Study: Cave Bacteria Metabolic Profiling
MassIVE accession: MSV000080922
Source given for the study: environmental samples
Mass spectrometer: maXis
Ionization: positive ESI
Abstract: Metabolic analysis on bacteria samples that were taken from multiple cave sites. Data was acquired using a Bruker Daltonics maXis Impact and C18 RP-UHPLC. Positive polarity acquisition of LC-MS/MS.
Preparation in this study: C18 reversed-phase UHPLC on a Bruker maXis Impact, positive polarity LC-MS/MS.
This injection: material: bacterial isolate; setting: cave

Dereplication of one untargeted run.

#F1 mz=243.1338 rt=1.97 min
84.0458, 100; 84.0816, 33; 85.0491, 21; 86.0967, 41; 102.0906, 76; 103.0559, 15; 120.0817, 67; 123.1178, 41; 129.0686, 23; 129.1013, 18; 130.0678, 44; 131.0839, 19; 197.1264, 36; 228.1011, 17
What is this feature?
Best ion formula, uncertain: C11H19N2O4+. Class: Carboxylic acids and derivatives.
Assigned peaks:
- 84.0458 = C4H6NO+ (C7H13NO3 lost)
- 84.0816 = C5H10N+ (C6H9NO4 lost)
- 86.0967 = C5H12N+ (C6H7NO4 lost)
- 102.0906 = C5H12NO+ (C6H7NO3 lost)
- 103.0559 = C8H7+ (C3H12N2O4 lost)
- 120.0817 = C8H10N+ (C3H9NO4 lost)
- 123.1178 = C9H15+ (C2H4N2O4 lost)
- 129.0686 = C10H9+ (CH10N2O4 lost)
- 129.1013 = C6H13N2O+ (C5H6O3 lost)
- 131.0839 = C10H11+ (CH8N2O4 lost)
- 197.1264 = C10H17N2O2+ (CH2O2 lost)

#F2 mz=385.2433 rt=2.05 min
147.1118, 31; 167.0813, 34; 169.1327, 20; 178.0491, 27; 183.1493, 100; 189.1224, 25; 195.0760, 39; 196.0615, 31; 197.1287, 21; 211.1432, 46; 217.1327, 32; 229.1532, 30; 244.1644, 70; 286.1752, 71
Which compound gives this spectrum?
Ion C18H33N4O5+, likely [M+H]+ of C18H32N4O5; structure open. Class: Polypeptides.
Assigned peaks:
- 147.1118 = C6H15N2O2+
- 167.0813 = C8H11N2O2+
- 169.1327 = C9H17N2O+
- 178.0491 = C9H8NO3+
- 183.1493 = C10H19N2O+
- 189.1224 = C8H17N2O3+ (C10H16N2O2 lost)
- 195.0760 = C9H11N2O3+ (C9H22N2O2 lost)
- 196.0615 = C9H10NO4+ (C9H23N3O lost)
- 197.1287 = C10H17N2O2+ (C8H16N2O3 lost)
- 211.1432 = C11H19N2O2+ (C7H14N2O3 lost)
- 229.1532 = C11H21N2O3+ (C7H12N2O2 lost)
- 244.1644 = C11H22N3O3+ (C7H11NO2 lost)
- 286.1752 = C13H24N3O4+ (C5H9NO lost)

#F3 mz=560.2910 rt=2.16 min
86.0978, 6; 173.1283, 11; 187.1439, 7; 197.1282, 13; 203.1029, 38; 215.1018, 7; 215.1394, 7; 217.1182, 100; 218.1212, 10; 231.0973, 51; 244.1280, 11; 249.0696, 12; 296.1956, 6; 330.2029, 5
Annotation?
Ion C24H42N5O10+, likely [M+H]+ of C24H41N5O10; structure open. Class: Polypeptides.
Assigned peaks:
- 86.0978 = C5H12N+
- 173.1283 = C8H17N2O2+
- 187.1439 = C9H19N2O2+
- 197.1282 = C10H17N2O2+
- 203.1029 = C8H15N2O4+
- 215.1018 = C9H15N2O4+
- 215.1394 = C10H19N2O3+
- 217.1182 = C9H17N2O4+
- 231.0973 = C9H15N2O5+
